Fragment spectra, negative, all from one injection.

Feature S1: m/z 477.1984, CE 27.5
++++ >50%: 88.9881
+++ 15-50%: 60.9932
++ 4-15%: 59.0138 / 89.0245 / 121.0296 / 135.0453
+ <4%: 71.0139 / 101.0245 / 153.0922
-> Ion formula C21H33O12-; adduct and structure open. Confidence 0.95.
Fragment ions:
  59.0138: C2H3O2-
  60.9932: CHO3-
  88.9881: C2HO4-
  89.0245: C3H5O3-
  121.0296: C7H5O2-
  135.0453: C8H7O2-

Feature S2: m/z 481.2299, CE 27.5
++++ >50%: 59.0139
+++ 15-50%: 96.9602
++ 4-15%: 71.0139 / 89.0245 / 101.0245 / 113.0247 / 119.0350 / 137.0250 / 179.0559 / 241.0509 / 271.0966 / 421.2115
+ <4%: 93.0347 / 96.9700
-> Ion formula C21H37O12-; adduct and structure open. Confidence 0.99.
Fragment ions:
  59.0139: C2H3O2-
  71.0139: C3H3O2-
  89.0245: C3H5O3-
  101.0245: C4H5O3-
  113.0247: C5H5O3-
  119.0350: C4H7O4-
  137.0250: C7H5O3-
  179.0559: C6H11O6-
  241.0509: C14H9O4-

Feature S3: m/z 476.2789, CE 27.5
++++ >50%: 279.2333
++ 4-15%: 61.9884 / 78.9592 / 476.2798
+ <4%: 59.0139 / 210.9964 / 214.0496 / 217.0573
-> lysophosphatidylethanolamine; LPE 18:2; C23H44NO7P; [M-H]-.
Fragment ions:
  78.9592: O3P-
  279.2333: C18H31O2- (loss of C5H12NO5P)
  476.2798: C23H43NO7P- (precursor)

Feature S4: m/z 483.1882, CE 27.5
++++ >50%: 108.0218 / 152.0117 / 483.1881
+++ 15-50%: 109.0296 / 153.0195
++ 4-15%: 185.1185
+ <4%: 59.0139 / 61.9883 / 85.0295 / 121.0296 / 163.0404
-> Ion C23H31O11-, likely [M-H]- of C23H32O11; structure open. Confidence 0.96.
Fragment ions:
  108.0218: C6H4O2-•
  109.0296: C6H5O2-
  152.0117: C7H4O4-•
  153.0195: C7H5O4-
  185.1185: C10H17O3-
  483.1881: C23H31O11- (precursor)

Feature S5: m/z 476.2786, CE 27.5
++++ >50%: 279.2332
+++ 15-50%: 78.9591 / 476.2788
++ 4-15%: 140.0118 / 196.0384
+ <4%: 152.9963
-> [M-H]- of LPE 18:2, C23H44NO7P (rule-based lipid annotation).
Fragment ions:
  78.9591: O3P-
  140.0118: C2H7NO4P-
  196.0384: C5H11NO5P-
  279.2332: C18H31O2- (loss of C5H12NO5P)
  476.2788: C23H43NO7P- (precursor)

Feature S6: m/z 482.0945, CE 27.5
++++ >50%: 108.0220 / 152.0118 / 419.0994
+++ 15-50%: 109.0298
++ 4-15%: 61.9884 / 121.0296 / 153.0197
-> Level 4: C20H20NO13-.
Fragment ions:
  108.0220: C6H4O2-•
  109.0298: C6H5O2-
  121.0296: C7H5O2-
  152.0118: C7H4O4-•
  153.0197: C7H5O4-

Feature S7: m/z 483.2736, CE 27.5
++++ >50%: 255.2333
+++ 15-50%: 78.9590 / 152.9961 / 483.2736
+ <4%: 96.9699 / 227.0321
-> Lipid: LPG 16:0 (C22H45O9P, [M-H]-).
Fragment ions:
  78.9590: O3P-
  152.9961: C3H6O5P-
  255.2333: C16H31O2-
  483.2736: C22H44O9P- (precursor)

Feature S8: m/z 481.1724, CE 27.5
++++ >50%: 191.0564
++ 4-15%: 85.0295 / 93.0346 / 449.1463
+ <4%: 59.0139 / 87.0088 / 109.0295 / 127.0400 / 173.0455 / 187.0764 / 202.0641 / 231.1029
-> Ion C23H29O11-, likely [M-H]- of C23H30O11; structure open. Likely class: Organooxygen compounds. Confidence 0.99.
Fragment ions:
  85.0295: C4H5O2-
  93.0346: C6H5O-
  191.0564: C7H11O6-
  449.1463: C22H25O10- (loss of CH4O)

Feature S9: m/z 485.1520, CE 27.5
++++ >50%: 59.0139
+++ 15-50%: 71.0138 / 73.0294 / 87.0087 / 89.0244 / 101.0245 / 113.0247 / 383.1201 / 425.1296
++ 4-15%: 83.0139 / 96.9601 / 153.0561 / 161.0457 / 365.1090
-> Ion formula C18H29O15-; adduct and structure open. Confidence 0.99.
Fragment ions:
  59.0139: C2H3O2-
  71.0138: C3H3O2-
  73.0294: C3H5O2-
  83.0139: C4H3O2-
  87.0087: C3H3O3-
  89.0244: C3H5O3-
  101.0245: C4H5O3-
  113.0247: C5H5O3-
  153.0561: C8H9O3-
  161.0457: C6H9O5-
  365.1090: C14H21O11- (loss of C4H8O4)
  383.1201: C14H23O12- (loss of C4H6O3)
  425.1296: C16H25O13- (loss of C2H4O2)

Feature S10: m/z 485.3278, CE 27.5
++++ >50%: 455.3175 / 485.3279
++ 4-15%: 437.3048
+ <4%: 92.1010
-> Ion formula C30H45O5-; adduct and structure open. Confidence 1.00.
Fragment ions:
  455.3175: C29H43O4- (loss of CH2O)
  485.3279: C30H45O5- (precursor)

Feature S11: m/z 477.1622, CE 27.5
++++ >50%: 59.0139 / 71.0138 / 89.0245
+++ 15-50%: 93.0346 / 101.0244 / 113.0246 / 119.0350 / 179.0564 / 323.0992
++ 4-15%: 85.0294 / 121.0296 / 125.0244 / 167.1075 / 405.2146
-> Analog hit: Orcinol gentiobioside | Cc1cc(O)cc(OC2OC(COC3OC(CO)C(O)C(O)C3O)C(O)C(O)C2O)c1 | [M-H]- | delta +30.0106 | +CH2O. So [M-H]- of C20H30O13. Treat the relationship as a lead only.
Fragment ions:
  59.0139: C2H3O2-
  71.0138: C3H3O2-
  85.0294: C4H5O2-
  89.0245: C3H5O3-
  101.0244: C4H5O3-
  113.0246: C5H5O3-
  119.0350: C4H7O4-
  125.0244: C6H5O3-
  179.0564: C6H11O6-
  323.0992: C12H19O10- (loss of C8H10O3)

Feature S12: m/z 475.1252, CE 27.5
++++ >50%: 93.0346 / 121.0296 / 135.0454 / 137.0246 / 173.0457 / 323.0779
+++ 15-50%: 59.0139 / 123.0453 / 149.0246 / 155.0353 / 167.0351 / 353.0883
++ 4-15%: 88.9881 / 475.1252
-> Ion C23H23O11-, likely [M-H]- of C23H24O11; structure open. Likely class: Organooxygen compounds. Confidence 1.00.
Fragment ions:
  59.0139: C2H3O2-
  88.9881: C2HO4-
  93.0346: C6H5O-
  121.0296: C7H5O2-
  123.0453: C7H7O2-
  135.0454: C8H7O2-
  137.0246: C7H5O3-
  149.0246: C8H5O3-
  155.0353: C7H7O4-
  167.0351: C8H7O4-
  173.0457: C7H9O5-
  323.0779: C15H15O8- (loss of C8H8O3)
  353.0883: C16H17O9- (loss of C7H6O2)
  475.1252: C23H23O11- (precursor)

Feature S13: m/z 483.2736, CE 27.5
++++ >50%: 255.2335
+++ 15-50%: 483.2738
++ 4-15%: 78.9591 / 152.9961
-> Lipid: LPG 16:0 (C22H45O9P, [M-H]-).
Fragment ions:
  78.9591: O3P-
  152.9961: C3H6O5P-
  255.2335: C16H31O2-
  483.2738: C22H44O9P- (precursor)

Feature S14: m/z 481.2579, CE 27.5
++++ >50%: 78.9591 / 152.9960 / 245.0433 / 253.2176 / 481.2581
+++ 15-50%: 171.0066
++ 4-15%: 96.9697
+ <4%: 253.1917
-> lysophosphatidylglycerol; LPG 16:1; C22H43O9P; [M-H]-.
Fragment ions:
  78.9591: O3P-
  96.9697: H2O4P-
  152.9960: C3H6O5P-
  171.0066: C3H8O6P-
  245.0433: C6H14O8P-
  253.2176: C16H29O2-
  481.2581: C22H42O9P- (precursor)

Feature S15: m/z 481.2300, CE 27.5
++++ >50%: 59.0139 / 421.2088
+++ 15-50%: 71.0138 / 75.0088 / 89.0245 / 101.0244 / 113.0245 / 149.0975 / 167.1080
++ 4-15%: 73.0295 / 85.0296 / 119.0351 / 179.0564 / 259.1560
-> Ion C21H37O12-, likely [M+CH3COO]- of C19H34O10; structure open. Confidence 0.95.
Fragment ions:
  59.0139: C2H3O2-
  71.0138: C3H3O2-
  73.0295: C3H5O2-
  75.0088: C2H3O3-
  85.0296: C4H5O2-
  89.0245: C3H5O3-
  101.0244: C4H5O3-
  113.0245: C5H5O3-
  119.0351: C4H7O4-
  149.0975: C10H13O-
  167.1080: C10H15O2-
  179.0564: C6H11O6-
  259.1560: C13H23O5-
  421.2088: C19H33O10- (loss of C2H4O2)

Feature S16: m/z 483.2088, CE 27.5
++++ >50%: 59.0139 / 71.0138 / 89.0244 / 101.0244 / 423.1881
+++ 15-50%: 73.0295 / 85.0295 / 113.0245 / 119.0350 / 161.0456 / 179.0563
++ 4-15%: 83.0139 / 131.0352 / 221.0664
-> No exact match. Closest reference: a known compound, CC(=CCOC1OC(COC2OCC(O)(CO)C2O)C(O)C(O)C1O)C(C)(C)O ([M+HCOO]- 469.1927), shifted by +14.0157 (+CH2). Formula C19H34O11, [M+HCOO]-. Most simply one more CH2 (methylated form or homolog), position undetermined. The link is tentative.
Fragment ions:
  59.0139: C2H3O2-
  71.0138: C3H3O2-
  73.0295: C3H5O2-
  83.0139: C4H3O2-
  85.0295: C4H5O2-
  89.0244: C3H5O3-
  101.0244: C4H5O3-
  113.0245: C5H5O3-
  119.0350: C4H7O4-
  131.0352: C5H7O4-
  161.0456: C6H9O5-
  423.1881: C18H31O11- (loss of C2H4O2)

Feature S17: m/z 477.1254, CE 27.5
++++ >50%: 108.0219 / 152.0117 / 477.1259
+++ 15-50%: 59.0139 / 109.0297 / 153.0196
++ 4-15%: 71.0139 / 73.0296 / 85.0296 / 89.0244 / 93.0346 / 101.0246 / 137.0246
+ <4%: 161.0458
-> Ion formula C19H25O14-; adduct and structure open. Likely class: Organooxygen compounds. Confidence 1.00.
Fragment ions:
  59.0139: C2H3O2-
  71.0139: C3H3O2-
  73.0296: C3H5O2-
  85.0296: C4H5O2-
  89.0244: C3H5O3-
  93.0346: C6H5O-
  101.0246: C4H5O3-
  108.0219: C6H4O2-•
  109.0297: C6H5O2-
  137.0246: C7H5O3-
  152.0117: C7H4O4-•
  153.0196: C7H5O4-
  477.1259: C19H25O14- (precursor)

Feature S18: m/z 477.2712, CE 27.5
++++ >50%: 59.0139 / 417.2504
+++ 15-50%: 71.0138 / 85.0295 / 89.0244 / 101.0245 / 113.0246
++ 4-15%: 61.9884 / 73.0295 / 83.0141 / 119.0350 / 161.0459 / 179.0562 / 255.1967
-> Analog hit: a known compound | CC(O)C=CC1C(C)C(OC2OC(CO)C(O)C(O)C2O)C(O)CC1(C)C | [M+CH3COO]- | delta +28.0313 | +C2H4. So [M+CH3COO]- of C21H38O8. The formula is firmer than the structure. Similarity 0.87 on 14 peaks.
Fragment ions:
  59.0139: C2H3O2-
  71.0138: C3H3O2-
  73.0295: C3H5O2-
  83.0141: C4H3O2-
  85.0295: C4H5O2-
  89.0244: C3H5O3-
  101.0245: C4H5O3-
  113.0246: C5H5O3-
  161.0459: C6H9O5-
  255.1967: C15H27O3-
  417.2504: C21H37O8- (loss of C2H4O2)

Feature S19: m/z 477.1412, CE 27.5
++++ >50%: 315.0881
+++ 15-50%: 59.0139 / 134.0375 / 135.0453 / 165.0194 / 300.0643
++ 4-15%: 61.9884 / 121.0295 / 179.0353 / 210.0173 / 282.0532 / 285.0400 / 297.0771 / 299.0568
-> Ion formula C23H25O11-; adduct and structure open. Likely class: Flavonoids. Confidence 0.99.
Fragment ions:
  59.0139: C2H3O2-
  121.0295: C7H5O2-
  134.0375: C8H6O2-•
  135.0453: C8H7O2-
  165.0194: C8H5O4-
  179.0353: C9H7O4-
  285.0400: C15H9O6- (loss of C8H16O5)
  297.0771: C17H13O5- (loss of C6H12O6)
  299.0568: C16H11O6- (loss of C7H14O5)
  300.0643: C16H12O6-•
  315.0881: C17H15O6- (loss of C6H10O5)

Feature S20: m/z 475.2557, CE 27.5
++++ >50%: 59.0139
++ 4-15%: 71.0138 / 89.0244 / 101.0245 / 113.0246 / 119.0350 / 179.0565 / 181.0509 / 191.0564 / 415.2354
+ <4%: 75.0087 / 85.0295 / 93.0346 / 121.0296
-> Ion formula C23H39O10-; adduct and structure open. Confidence 0.99.
Fragment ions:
  59.0139: C2H3O2-
  71.0138: C3H3O2-
  89.0244: C3H5O3-
  101.0245: C4H5O3-
  113.0246: C5H5O3-
  119.0350: C4H7O4-
  179.0565: C6H11O6-
  181.0509: C9H9O4-
  191.0564: C7H11O6-
  415.2354: C21H35O8- (loss of C2H4O2)

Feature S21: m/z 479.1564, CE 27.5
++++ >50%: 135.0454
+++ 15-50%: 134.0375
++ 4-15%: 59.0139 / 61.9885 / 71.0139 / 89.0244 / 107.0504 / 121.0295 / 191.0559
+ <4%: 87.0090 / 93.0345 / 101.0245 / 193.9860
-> Tentative composition C23H27O11-. Confidence 0.76.
Fragment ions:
  59.0139: C2H3O2-
  71.0139: C3H3O2-
  89.0244: C3H5O3-
  107.0504: C7H7O-
  121.0295: C7H5O2-
  134.0375: C8H6O2-•
  135.0454: C8H7O2-
  191.0559: C7H11O6-

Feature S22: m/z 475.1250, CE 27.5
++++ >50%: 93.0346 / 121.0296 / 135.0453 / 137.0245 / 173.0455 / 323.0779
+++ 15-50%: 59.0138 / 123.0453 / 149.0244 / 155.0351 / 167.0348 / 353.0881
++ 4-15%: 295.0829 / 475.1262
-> Ion C23H23O11-, likely [M-H]- of C23H24O11; structure open. Likely class: Organooxygen compounds. Confidence 1.00.
Fragment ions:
  59.0138: C2H3O2-
  93.0346: C6H5O-
  121.0296: C7H5O2-
  123.0453: C7H7O2-
  135.0453: C8H7O2-
  137.0245: C7H5O3-
  149.0244: C8H5O3-
  155.0351: C7H7O4-
  167.0348: C8H7O4-
  173.0455: C7H9O5-
  295.0829: C14H15O7- (loss of C9H8O4)
  323.0779: C15H15O8- (loss of C8H8O3)
  353.0881: C16H17O9- (loss of C7H6O2)
  475.1262: C23H23O11- (precursor)

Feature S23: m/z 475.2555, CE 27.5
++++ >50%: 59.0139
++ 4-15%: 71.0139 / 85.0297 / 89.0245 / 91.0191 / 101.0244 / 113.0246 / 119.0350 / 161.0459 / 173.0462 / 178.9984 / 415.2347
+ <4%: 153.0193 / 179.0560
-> Ion formula C23H39O10-; adduct and structure open. Confidence 0.99.
Fragment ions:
  59.0139: C2H3O2-
  71.0139: C3H3O2-
  85.0297: C4H5O2-
  89.0245: C3H5O3-
  101.0244: C4H5O3-
  113.0246: C5H5O3-
  119.0350: C4H7O4-
  161.0459: C6H9O5-
  173.0462: C7H9O5-
  415.2347: C21H35O8- (loss of C2H4O2)

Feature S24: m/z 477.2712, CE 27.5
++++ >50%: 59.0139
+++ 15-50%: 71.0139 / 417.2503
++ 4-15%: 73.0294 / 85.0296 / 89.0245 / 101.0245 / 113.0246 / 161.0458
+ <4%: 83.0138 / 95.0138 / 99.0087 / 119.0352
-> Ion formula C23H41O10-; adduct and structure open. Likely class: Prenol lipids. Confidence 0.99.
Fragment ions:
  59.0139: C2H3O2-
  71.0139: C3H3O2-
  73.0294: C3H5O2-
  85.0296: C4H5O2-
  89.0245: C3H5O3-
  101.0245: C4H5O3-
  113.0246: C5H5O3-
  161.0458: C6H9O5-
  417.2503: C21H37O8- (loss of C2H4O2)

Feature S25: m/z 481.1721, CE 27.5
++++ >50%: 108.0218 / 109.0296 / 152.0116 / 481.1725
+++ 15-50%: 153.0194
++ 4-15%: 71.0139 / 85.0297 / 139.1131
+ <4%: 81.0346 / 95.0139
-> Ion C23H29O11-, likely [M-H]- of C23H30O11; structure open. Likely class: Saccharolipids. Confidence 1.00.
Chance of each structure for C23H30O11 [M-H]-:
  CC(C)(O)C1CC=C(C(=O)OCC2OC(Oc3ccc(O)c(C(=O)O)c3)C(O)C(O)C2O)CC1 (in silico) 0.15
  none of these 0.85
Fragment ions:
  71.0139: C3H3O2-
  85.0297: C4H5O2-
  108.0218: C6H4O2-•
  109.0296: C6H5O2-
  139.1131: C9H15O-
  152.0116: C7H4O4-•
  153.0194: C7H5O4-
  481.1725: C23H29O11- (precursor)

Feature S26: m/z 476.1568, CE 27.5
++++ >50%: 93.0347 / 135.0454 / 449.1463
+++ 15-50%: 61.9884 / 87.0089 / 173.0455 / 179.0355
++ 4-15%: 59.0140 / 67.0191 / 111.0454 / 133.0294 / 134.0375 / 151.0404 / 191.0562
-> Ion formula C23H26NO10-; adduct and structure open. Likely class: Organooxygen compounds. Confidence 0.99.
Fragment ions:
  59.0140: C2H3O2-
  67.0191: C4H3O-
  87.0089: C3H3O3-
  93.0347: C6H5O-
  111.0454: C6H7O2-
  133.0294: C8H5O2-
  134.0375: C8H6O2-•
  135.0454: C8H7O2-
  151.0404: C8H7O3-
  173.0455: C7H9O5-
  179.0355: C9H7O4-
  191.0562: C7H11O6-
  449.1463: C22H25O10- (loss of HCN)

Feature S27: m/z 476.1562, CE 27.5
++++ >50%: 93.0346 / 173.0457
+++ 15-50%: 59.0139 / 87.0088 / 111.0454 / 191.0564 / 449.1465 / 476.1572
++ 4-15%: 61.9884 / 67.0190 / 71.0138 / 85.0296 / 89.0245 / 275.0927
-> Ion C23H26NO10-, likely [M-H]- of C23H27NO10; structure open. Likely class: Organooxygen compounds. Confidence 0.98.
Fragment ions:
  59.0139: C2H3O2-
  67.0190: C4H3O-
  71.0138: C3H3O2-
  85.0296: C4H5O2-
  87.0088: C3H3O3-
  89.0245: C3H5O3-
  93.0346: C6H5O-
  111.0454: C6H7O2-
  173.0457: C7H9O5-
  191.0564: C7H11O6-
  275.0927: C15H15O5-
  449.1465: C22H25O10- (loss of HCN)
  476.1572: C23H26NO10- (precursor)

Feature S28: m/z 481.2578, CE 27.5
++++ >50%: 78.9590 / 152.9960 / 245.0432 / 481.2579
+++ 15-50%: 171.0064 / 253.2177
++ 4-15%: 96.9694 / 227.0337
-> Fragments are those of a lysophosphatidylglycerol. Mass fits LPG 16:1, C22H43O9P, as [M-H]-.
Fragment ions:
  78.9590: O3P-
  96.9694: H2O4P-
  152.9960: C3H6O5P-
  171.0064: C3H8O6P-
  227.0337: C6H12O7P-
  245.0432: C6H14O8P-
  253.2177: C16H29O2-
  481.2579: C22H42O9P- (precursor)

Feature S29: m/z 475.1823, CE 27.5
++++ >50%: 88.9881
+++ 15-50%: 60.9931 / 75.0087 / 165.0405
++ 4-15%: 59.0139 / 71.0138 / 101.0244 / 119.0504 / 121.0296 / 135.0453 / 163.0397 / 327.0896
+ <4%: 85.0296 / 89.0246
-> Precursor ion composition C21H31O12-; no structure assigned.
Fragment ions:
  59.0139: C2H3O2-
  60.9931: CHO3-
  71.0138: C3H3O2-
  75.0087: C2H3O3-
  88.9881: C2HO4-
  101.0244: C4H5O3-
  119.0504: C8H7O-
  121.0296: C7H5O2-
  135.0453: C8H7O2-
  163.0397: C9H7O3-
  165.0405: C5H9O6-

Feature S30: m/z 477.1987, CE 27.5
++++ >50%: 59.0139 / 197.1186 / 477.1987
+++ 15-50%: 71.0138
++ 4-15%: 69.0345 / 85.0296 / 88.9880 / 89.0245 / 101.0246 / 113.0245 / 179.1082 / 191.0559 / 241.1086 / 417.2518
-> Ion C21H33O12-, likely [M-H]- of C21H34O12; structure open. Confidence 0.94.
Fragment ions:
  59.0139: C2H3O2-
  69.0345: C4H5O-
  71.0138: C3H3O2-
  85.0296: C4H5O2-
  88.9880: C2HO4-
  89.0245: C3H5O3-
  101.0246: C4H5O3-
  113.0245: C5H5O3-
  179.1082: C11H15O2-
  191.0559: C7H11O6-
  197.1186: C11H17O3-
  241.1086: C12H17O5-
  477.1987: C21H33O12- (precursor)

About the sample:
Species named by the depositors: Prunus persica
Mass spectrometer: Q Exactive
Data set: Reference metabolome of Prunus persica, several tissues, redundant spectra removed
